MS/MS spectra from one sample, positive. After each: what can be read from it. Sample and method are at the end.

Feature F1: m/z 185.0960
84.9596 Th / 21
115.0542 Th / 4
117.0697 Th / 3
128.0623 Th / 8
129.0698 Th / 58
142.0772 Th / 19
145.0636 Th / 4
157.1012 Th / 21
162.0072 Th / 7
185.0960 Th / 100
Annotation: Composition C13H13O+; not identified further. tR 296 s.
Fragment ions: 115.0542 C9H7+ (loss of C4H6O); 117.0697 C9H9+ (loss of C4H4O); 128.0623 C10H8+•; 129.0698 C10H9+ (loss of C3H4O); 142.0772 C11H10+•; 157.1012 C12H13+ (loss of CO); 185.0960 precursor

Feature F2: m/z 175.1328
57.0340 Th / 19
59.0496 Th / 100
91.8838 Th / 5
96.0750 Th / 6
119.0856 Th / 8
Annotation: C9H19O3+; most likely C9H18O3 as [M+H]+. No structure assigned. tR 220 s.
Possible structures for C9H18O3 [M+H]+ (probability): 2,4,6-Triethyl-1,3,5-trioxane, CCC1OC(CC)OC(CC)O1 (0.49); something else (0.51)
Fragment ions: 57.0340 C3H5O+; 59.0496 C3H7O+

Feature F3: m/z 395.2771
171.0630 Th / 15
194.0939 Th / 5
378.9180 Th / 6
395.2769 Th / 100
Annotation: Composition C21H40NaO5+; not identified further. Another ion of the same compound would help confirm this. tR 355 s.
Fragment ions: 171.0630 C6H12NaO4+; 395.2769 precursor

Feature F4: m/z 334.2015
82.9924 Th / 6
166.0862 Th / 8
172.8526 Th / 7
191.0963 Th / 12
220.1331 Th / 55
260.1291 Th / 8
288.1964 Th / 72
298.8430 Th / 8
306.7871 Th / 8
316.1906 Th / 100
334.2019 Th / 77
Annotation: C19H28NO4+; most likely C19H27NO4 as [M+H]+. No structure assigned. tR 317 s.
Possible structures for C19H27NO4 [M+H]+ (probability): Drotebanol, COc1ccc2c(c1OC)C13CCN(C)C(C2)C1(O)CCC(O)C3 (0.41); Methiosetin, CC(O)C1C(=O)C(=C(O)C2C(C)C=CC3CCCCC32)C(=O)N1C (0.06); CC(C)=CC1C(C)(C)C1(CN1C(=O)C2CCCCC2C1=O)C(=O)O (0.04); something else (0.49)
Fragment ions: 166.0862 C9H12NO2+; 220.1331 C13H18NO2+; 260.1291 C15H18NO3+ (loss of C4H10O); 288.1964 C18H26NO2+ (loss of CH2O2); 316.1906 C19H26NO3+ (loss of H2O); 334.2019 precursor

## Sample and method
Source given for the study: environmental samples
Instrument: Q Exactive
Method: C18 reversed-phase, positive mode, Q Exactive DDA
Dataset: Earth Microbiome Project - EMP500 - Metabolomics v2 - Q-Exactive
